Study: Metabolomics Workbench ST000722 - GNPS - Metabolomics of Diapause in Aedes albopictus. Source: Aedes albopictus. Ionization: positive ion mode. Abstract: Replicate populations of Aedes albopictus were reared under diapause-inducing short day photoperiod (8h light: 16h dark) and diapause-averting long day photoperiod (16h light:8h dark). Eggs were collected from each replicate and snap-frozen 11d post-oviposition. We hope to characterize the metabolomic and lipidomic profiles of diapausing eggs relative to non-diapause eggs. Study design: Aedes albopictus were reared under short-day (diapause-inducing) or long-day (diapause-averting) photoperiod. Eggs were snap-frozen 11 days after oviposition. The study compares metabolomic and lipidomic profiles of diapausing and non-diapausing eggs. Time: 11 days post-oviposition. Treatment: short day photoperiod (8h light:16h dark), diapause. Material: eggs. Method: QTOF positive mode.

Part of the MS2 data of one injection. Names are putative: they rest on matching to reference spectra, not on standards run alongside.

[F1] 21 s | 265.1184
105.0696: 306 <C8H9+ loss of C5H8N2O4>; 122.0946: 31; 130.0646: 62 <C9H8N+ loss of C4H9NO4>; 148.0745: 359 <C9H10NO+ loss of C4H7NO3>;
149.0216: 151; 190.0852: 455 <C11H12NO2+ loss of C2H5NO2>; 208.0955: 58 <C11H14NO3+ loss of C2H3NO>; 219.1119: 542 <C12H15N2O2+ loss of CH2O2>;
247.1049: 155; 265.1185: 999 <C13H17N2O4+ precursor>
Likely formula C13H16N2O4 ([M+H]+, ion C13H17N2O4+). Class: Carboxylic acids and derivatives.
Structure candidates for C13H16N2O4 [M+H]+, most likely first: O=C(O)CNC(=O)CC(=O)NCCc1ccccc1 (in silico) (22%); none of these (78%)

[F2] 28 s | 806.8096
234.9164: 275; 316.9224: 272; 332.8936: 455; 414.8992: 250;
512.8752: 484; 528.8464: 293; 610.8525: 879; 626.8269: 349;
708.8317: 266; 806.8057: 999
Not annotated.

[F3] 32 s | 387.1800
93.0699: 19; 105.0699: 793 <C8H9+>; 119.0484: 28; 121.0638: 115 <C8H9O+>;
129.0543: 18; 147.0659: 23; 267.1222: 41 <C14H19O5+ loss of C8H8O>; 281.1013: 32;
369.1693: 26; 387.1805: 999 <C22H27O6+ precursor>
Composition C22H27O6+; not identified further.

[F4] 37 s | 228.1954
55.0561: 93; 67.0557: 134; 81.0708: 143; 83.0861: 72 <C6H11+ loss of C7H15NO2>;
95.0858: 224 <C7H11+ loss of C6H15NO2>; 109.1014: 140 <C8H13+ loss of C5H13NO2>; 175.1472: 369 <C13H19+ loss of 2 H2O + NH3>; 193.1581: 224 <C13H21O+ loss of H2O + NH3>;
211.1681: 203 <C13H23O2+ loss of NH3>; 228.1954: 999 <C13H26NO2+ precursor>
Composition C13H26NO2+; not identified further. Class: Fatty Acyls.

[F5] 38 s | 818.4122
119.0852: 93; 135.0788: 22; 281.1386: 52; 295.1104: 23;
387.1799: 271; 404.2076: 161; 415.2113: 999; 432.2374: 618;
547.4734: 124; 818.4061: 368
Unassigned.

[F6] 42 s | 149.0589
51.0245: 50; 65.0399: 853; 77.0395: 437; 80.0254: 38;
93.0338: 467 <C6H5O+ loss of C3H4O>; 105.0332: 600 <C7H5O+ loss of C2H4O>; 121.0282: 999 <C7H5O2+ loss of C2H4>; 149.0581: 900 <C9H9O2+ precursor>
Composition C9H9O2+; not identified further.
Structure candidates, most likely first: 2-Hydroxyethyl benzoate, O=C(OCCO)c1ccccc1 as [M+H-H2O]+ (39%); 2-phenyl-1,3-dioxolan-2-ol, OC1(c2ccccc2)OCCO1 as [M+H-H2O]+ (6%); Vinyl benzoate, C=COC(=O)c1ccccc1 as [M+H]+ (6%); Cinnamic acid, O=C(O)C=Cc1ccccc1 as [M+H]+ (4%); none of these (45%)

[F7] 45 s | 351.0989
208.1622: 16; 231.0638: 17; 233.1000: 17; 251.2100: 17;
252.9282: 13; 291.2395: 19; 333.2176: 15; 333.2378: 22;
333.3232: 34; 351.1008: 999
Not annotated.

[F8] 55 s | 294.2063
137.0583: 31; 161.0949: 366 <C11H13O+ loss of C6H15NO2>; 165.0539: 122 <C9H9O3+ loss of C8H19N>; 175.1105: 93 <C12H15O+ loss of C5H13NO2>;
179.1054: 112 <C11H15O2+ loss of C6H13NO>; 203.1065: 272; 221.1162: 999 <C13H17O3+ loss of C4H11N>; 276.1603: 25;
277.1763: 212; 294.2065: 512 <C17H28NO3+ precursor>
Composition C17H28NO3+; not identified further. Class: Benzene and substituted derivatives.

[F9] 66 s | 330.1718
91.0544: 712 <C7H7+>; 149.0226: 999 <C8H5O3+ loss of C11H19NO>; 205.0858: 369 <C12H13O3+ loss of C7H11NO>; 239.0701: 55;
272.2576: 70; 289.1493: 34; 295.2566: 32; 313.1437: 827 <C19H21O4+ loss of NH3>;
313.2612: 20; 330.1693: 76 <C19H24NO4+ precursor>
Benzyl butyl phthalate, CCCCOC(=O)c1ccccc1C(=O)OCc1ccccc1 or a close isomer (C19H20O4, [M+NH4]+).
Structure candidates for C19H20O4 [M+NH4]+, most likely first: Benzyl butyl phthalate, CCCCOC(=O)c1ccccc1C(=O)OCc1ccccc1 (99%); none of these (1%)

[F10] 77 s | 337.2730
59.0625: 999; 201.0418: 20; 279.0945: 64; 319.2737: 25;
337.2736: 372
No annotation.

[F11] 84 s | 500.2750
120.9651: 36; 164.0078: 46 <C2H8NNaO4P+>; 337.2732: 138 <C21H37O3+ loss of C2H7NNaO4P>; 359.2608: 33;
377.2563: 8; 377.2704: 8; 439.2235: 42 <C21H37NaO6P+ loss of C2H7NO>; 457.2305: 362 <C21H39NaO7P+ loss of C2H5N>;
483.3740: 13; 500.2733: 999 <C23H44NNaO7P+ precursor>
[M+Na]+ of LPE 18:2, C23H44NO7P.

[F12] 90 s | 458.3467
89.0599: 29; 121.0646: 66 <C8H9O+>; 133.0861: 75; 165.0902: 69 <C10H13O2+>;
209.1168: 36 <C12H17O3+>; 247.2036: 45; 291.2345: 67; 315.1816: 453 <C16H27O6+ loss of C9H21N>;
441.3205: 838 <C25H45O6+ loss of NH3>; 458.3463: 999 <C25H48NO6+ precursor>
Likely formula C25H44O6 ([M+NH4]+, ion C25H48NO6+).
Structure candidates for C25H44O6 [M+NH4]+, most likely first: CCCCCCC(C)(C)c1ccc(OCCOCCOCCOCCOCCO)cc1 (50%); CCCCCCCCCc1ccc(OCCOCCOCCOCCOCCO)cc1 (6%); CCC(C)CCC(CC)c1ccc(OCCOCCOCCOCCOCCO)cc1 (4%); CCCCCC(C)(CC)c1ccc(OCCOCCOCCOCCOCCO)cc1 (4%); none of these (36%)

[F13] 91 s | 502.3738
121.0661: 32; 133.0858: 51; 165.0904: 44 <C10H13O2+>; 177.1122: 34;
247.2050: 57 <C17H27O+>; 291.2308: 101; 359.2064: 246 <C18H31O7+ loss of C9H21N>; 361.2739: 35;
485.3486: 639 <C27H49O7+ loss of NH3>; 502.3745: 999 <C27H52NO7+ precursor>
Likely formula C27H48O7 ([M+NH4]+, ion C27H52NO7+). Class: Benzene and substituted derivatives.
Structure candidates for C27H48O7 [M+NH4]+, most likely first: CCCCCCC(C)(C)c1ccc(OCCOCCOCCOCCOCCOCCO)cc1 (13%); CCCCCCCCCc1ccc(OCCOCCOCCOCCOCCOCCO)cc1 (12%); none of these (75%)

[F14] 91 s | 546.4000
89.0600: 20; 133.0852: 45; 165.0905: 23 <C10H13O2+>; 177.1109: 26;
247.2051: 44 <C17H27O+>; 291.2306: 92 <C19H31O2+>; 335.2569: 31; 403.2320: 105 <C20H35O8+ loss of C9H21N>;
529.3752: 442 <C29H53O8+ loss of NH3>; 546.4009: 999 <C29H56NO8+ precursor>
Likely formula C29H52O8 ([M+NH4]+, ion C29H56NO8+). Class: Benzene and substituted derivatives.
Structure candidates for C29H52O8 [M+NH4]+, most likely first: CCCCCCC(C)(C)c1ccc(OCCOCCOCCOCCOCCOCCOCCO)cc1 (29%); CCCCCCCCCc1ccc(OCCOCCOCCOCCOCCOCCOCCO)cc1 (15%); CCC(C)CCC(CC)c1ccc(OCCOCCOCCOCCOCCOCCOCCO)cc1 (5%); CC(C)CCCCCCc1ccc(OCCOCCOCCOCCOCCOCCOCCO)cc1 (4%); none of these (47%)

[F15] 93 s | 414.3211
121.0645: 98 <C8H9O+>; 133.0847: 40; 165.0891: 113; 271.1544: 750 <C14H23O5+ loss of C9H21N>;
291.2310: 43; 293.1798: 179; 294.1825: 565; 354.2021: 162;
397.2935: 999 <C23H41O5+ loss of NH3>; 414.3207: 798 <C23H44NO5+ precursor>
Likely formula C23H40O5 ([M+NH4]+, ion C23H44NO5+).
Structure candidates for C23H40O5 [M+NH4]+, most likely first: CCCCCCC(C)(C)c1ccc(OCCOCCOCCOCCO)cc1 (8%); nonoxynol 4, CCCCCCCCCc1ccc(OCCOCCOCCOCCO)cc1 (6%); none of these (86%)

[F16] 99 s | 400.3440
60.0824: 10; 85.0284: 118 <C4H5O2+>; 144.1012: 12 <C7H14NO2+>; 239.2364: 21 <C16H31O+ loss of C7H15NO3>;
341.2675: 102 <C20H37O4+ loss of C3H9N>; 400.3411: 999 <C23H46NO4+ precursor>
Composition C23H46NO4+; not identified further.

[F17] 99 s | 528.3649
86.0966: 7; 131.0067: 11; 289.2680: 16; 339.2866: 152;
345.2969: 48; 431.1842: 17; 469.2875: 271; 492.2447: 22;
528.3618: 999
Not annotated.

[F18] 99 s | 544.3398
86.0968: 23; 146.9807: 223 <C2H5NaO4P+>; 339.2887: 298 <C21H39O3+>; 361.2687: 42 <C21H38NaO3+ loss of C5H14NO4P>;
485.2623: 801 <C23H43NaO7P+ loss of C3H9N>; 542.6037: 26; 544.3348: 999 <C26H52NNaO7P+ precursor>
Composition C26H52NNaO7P+; not identified further.

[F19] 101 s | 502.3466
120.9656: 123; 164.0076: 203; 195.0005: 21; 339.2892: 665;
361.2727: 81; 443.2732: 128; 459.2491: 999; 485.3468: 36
No confident match or formula.

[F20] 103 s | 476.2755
313.2742: 138 <C19H37O3+ loss of C2H7NNaO4P>; 353.2621: 15; 415.2250: 150; 431.8443: 16;
433.2331: 712 <C19H39NaO7P+ loss of C2H5N>; 441.3105: 17; 476.2750: 999 <C21H44NNaO7P+ precursor>
C21H44NO7P, seen as [M+Na]+: LPE 16:0. The spectrum gives chain length, not branching or attachment site.

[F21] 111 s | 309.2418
81.0705: 38 <C6H9+>; 93.0701: 44 <C7H9+>; 133.1010: 39 <C10H13+ loss of C9H20O3>; 135.1169: 46 <C10H15+ loss of C9H18O3>;
151.1120: 93 <C10H15O+ loss of C9H18O2>; 161.1324: 57 <C12H17+ loss of C7H16O3>; 179.1431: 245 <C12H19O+ loss of C7H14O2>; 259.2077: 56;
277.2169: 882 <C18H29O2+ loss of CH4O>; 309.2430: 999 <C19H33O3+ precursor>
Composition C19H33O3+; not identified further. Class: Fatty Acyls.

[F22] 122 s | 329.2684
81.0706: 56 <C6H9+>; 98.9846: 133; 121.1008: 135 <C9H13+>; 135.1155: 122;
149.1330: 72 <C11H17+ loss of C8H20O4>; 219.2096: 345 <C16H27+ loss of C3H10O4>; 237.2204: 509 <C16H29O+ loss of C3H8O3>; 255.2332: 126;
311.2582: 572 <C19H35O3+ loss of H2O>; 329.2688: 999 <C19H37O4+ precursor>
Composition C19H37O4+; not identified further.

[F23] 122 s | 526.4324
89.0604: 31; 133.0861: 70; 177.1103: 30; 221.1403: 11;
239.1486: 11; 283.1763: 10; 327.2019: 287 <C14H31O8+ loss of C13H29N>; 466.1951: 9;
509.4081: 110; 526.4294: 999 <C27H60NO8+ precursor>
Likely formula C27H56O8 ([M+NH4]+, ion C27H60NO8+).

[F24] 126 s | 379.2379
100.1119: 36; 101.1120: 32; 105.0348: 23; 204.0806: 82 <C15H10N+ (piece *C(C#N)=C(c1ccccc1)c1ccccc1)>;
232.0754: 808; 250.0854: 999 <C16H12NO2+ (piece *OC(=O)C(C#N)=C(c1ccccc1)c1ccccc1)>; 319.1915: 72; 362.2132: 159;
379.2404: 308 <C24H31N2O2+ precursor>
Octocrylene, CCCCC(CC)COC(=O)C(C#N)=C(c1ccccc1)c1ccccc1; C24H27NO2, [M+NH4]+. No standard was run.
Structure candidates for C24H27NO2 [M+NH4]+, most likely first: Octocrylene, CCCCC(CC)COC(=O)C(C#N)=C(c1ccccc1)c1ccccc1 (94%); none of these (6%)

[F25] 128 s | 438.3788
89.0601: 94; 133.0848: 134; 151.0955: 38 <C6H15O4+>; 177.1091: 42;
239.1485: 739 <C10H23O6+ loss of C13H29N>; 378.1301: 80; 378.2009: 33; 421.2862: 28;
421.3529: 454 <C23H49O6+ loss of NH3>; 438.3796: 999 <C23H52NO6+ precursor>
Likely formula C23H48O6 ([M+NH4]+, ion C23H52NO6+).
Structure candidates for C23H48O6 [M+NH4]+, most likely first: 2-[2-[2-[2-(2-tridecoxyethoxy)ethoxy]ethoxy]ethoxy]ethanol, CCCCCCCCCCCCCOCCOCCOCCOCCOCCO (20%); CCCCCCCCCCCC(C)OCCOCCOCCOCCOCCO (in silico) (8%); CC(C)CC(C)CCCC(C)CCOCCOCCOCCOCCOCCO (3%); none of these (69%)

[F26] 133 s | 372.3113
81.0707: 73 <C6H9+>; 95.0855: 77 <C7H11+>; 161.1320: 72 <C12H17+>; 163.1486: 62 <C12H19+>;
245.2260: 520 <C18H29+ loss of C3H13NO4>; 263.2368: 944 <C18H31O+ loss of C3H11NO3>; 283.2635: 102 <C18H35O2+ loss of C3H7NO2>; 337.2739: 999 <C21H37O3+ loss of H2O + NH3>;
355.2848: 677 <C21H39O4+ loss of NH3>; 372.3115: 326 <C21H42NO4+ precursor>
Composition C21H42NO4+; not identified further.

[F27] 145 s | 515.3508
149.0733: 78 <C5H13N2OS+>; 237.2200: 25; 261.1291: 35; 266.2474: 59 <C17H32NO+>;
291.2358: 21; 308.2585: 203 <C19H34NO2+>; 385.2893: 999 <C21H41N2O2S+ loss of C6H10O3>; 455.1512: 38;
497.3385: 553 <C27H49N2O4S+ loss of H2O>; 515.3504: 388 <C27H51N2O5S+ precursor>
Likely formula C27H50N2O5S ([M+H]+, ion C27H51N2O5S+).
Structure candidates for C27H50N2O5S [M+H]+, most likely first: CCCCCCC=CCCCCCCCC(=O)SCCNC(=O)CCNC(=O)C(O)C(C)(C)CO (in silico) (17%); none of these (83%)

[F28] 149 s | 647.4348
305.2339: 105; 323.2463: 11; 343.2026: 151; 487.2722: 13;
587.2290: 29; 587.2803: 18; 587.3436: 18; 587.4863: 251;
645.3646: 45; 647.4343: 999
Unknown.

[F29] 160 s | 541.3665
149.0716: 70 <C8H9N2O+>; 263.1142: 25; 317.2399: 52; 334.2718: 142 <C21H36NO2+>;
340.2693: 36; 411.3044: 999 <C23H43N2O2S+ loss of C6H10O3>; 437.1897: 60; 437.2166: 28;
523.3551: 679 <C29H51N2O4S+ loss of H2O>; 541.3663: 487 <C29H53N2O5S+ precursor>
Likely formula C29H52N2O5S ([M+H]+, ion C29H53N2O5S+). Class: Fatty Acyls.
Structure candidates for C29H52N2O5S [M+H]+, most likely first: CCCCCC=CCC=CCCCCCCCC(=O)SCCNC(=O)CCNC(=O)C(O)C(C)(C)CO (in silico) (20%); none of these (80%)

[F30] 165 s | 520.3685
132.0802: 21; 174.1272: 999 <C12H16N+>; 347.2485: 667 <C24H31N2+ loss of C12H15N>; 503.3241: 30;
505.3376: 23; 520.3648: 476 <C36H46N3+ precursor>
Composition C36H46N3+; not identified further.

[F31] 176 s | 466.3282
88.1121: 10 <C5H14N+>; 155.0137: 9; 294.3147: 215 <C20H40N+ loss of C3H9O6P>; 312.3224: 94;
392.2975: 21; 393.3380: 12; 423.2772: 10; 448.3165: 121 <C23H47NO5P+ loss of H2O>;
449.3852: 46; 466.3285: 999 <C23H49NO6P+ precursor>
Likely formula C23H48NO6P ([M+H]+, ion C23H49NO6P+). Class: Glycerophospholipids.

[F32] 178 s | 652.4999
133.0887: 10; 149.0190: 12; 205.0844: 21 <C12H13O3+>; 279.1584: 43 <C16H23O4+>;
309.2791: 457 <C20H37O2+>; 353.3010: 10; 635.4716: 126 <C34H67O10+ loss of NH3>; 652.4994: 999 <C34H70NO10+ precursor>
Likely formula C34H66O10 ([M+NH4]+, ion C34H70NO10+).
Structure candidates for C34H66O10 [M+NH4]+, most likely first: CCCCCCCCC=CCCCCCCCC(=O)OCCOCCOCCOCCOCCOCCOCCOCCO (46%); none of these (54%)

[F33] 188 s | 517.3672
149.0740: 75 <C5H13N2OS+>; 239.2361: 39; 261.1254: 32; 268.2622: 22;
310.2734: 248 <C19H36NO2+>; 387.3038: 999 <C21H43N2O2S+ loss of C6H10O3>; 499.3555: 571 <C27H51N2O4S+ loss of H2O>; 517.3615: 394 <C27H53N2O5S+ precursor>
Likely formula C27H52N2O5S ([M+H]+, ion C27H53N2O5S+).
Structure candidates for C27H52N2O5S [M+H]+, most likely first: CCCCCCCCCCCCCCCC(=O)SCCNC(=O)CCNC(=O)C(O)C(C)(C)CO (in silico) (17%); none of these (83%)

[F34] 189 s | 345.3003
57.0723: 57; 71.0861: 43 <C5H11+>; 85.1017: 39; 95.0849: 41 <C7H11+>;
109.1016: 42 <C8H13+>; 253.2524: 240 <C17H33O+ loss of C3H8O3>; 271.2616: 49 <C17H35O2+ loss of C3H6O2>; 327.2892: 999 <C20H39O3+ loss of H2O>;
328.0814: 48; 345.2987: 319 <C20H41O4+ precursor>
Composition C20H41O4+; not identified further. Class: Glycerolipids.

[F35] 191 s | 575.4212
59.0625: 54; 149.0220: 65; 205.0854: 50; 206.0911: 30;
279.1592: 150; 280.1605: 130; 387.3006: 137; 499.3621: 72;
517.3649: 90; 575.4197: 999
Unassigned.

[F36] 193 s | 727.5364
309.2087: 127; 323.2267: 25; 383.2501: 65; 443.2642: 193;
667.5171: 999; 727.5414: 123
Not annotated.

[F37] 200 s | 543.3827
149.0735: 63 <C5H13N2OS+>; 261.1226: 23; 294.2786: 42 <C19H36NO+>; 336.2890: 195 <C21H38NO2+>;
413.3193: 999 <C23H45N2O2S+ loss of C6H10O3>; 525.3723: 543 <C29H53N2O4S+ loss of H2O>; 543.3800: 360 <C29H55N2O5S+ precursor>
Likely formula C29H54N2O5S ([M+H]+, ion C29H55N2O5S+). Class: Fatty Acyls.
Structure candidates for C29H54N2O5S [M+H]+, most likely first: CCCCCCCCC=CCCCCCCCC(=O)SCCNC(=O)CCNC(=O)C(O)C(C)(C)CO (in silico) (17%); none of these (83%)

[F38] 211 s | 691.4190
301.1394: 349 <C16H22NaO4+>; 413.2657: 999; 691.4189: 375 <C40H60NaO8+ precursor>
Composition C40H60NaO8+; not identified further.
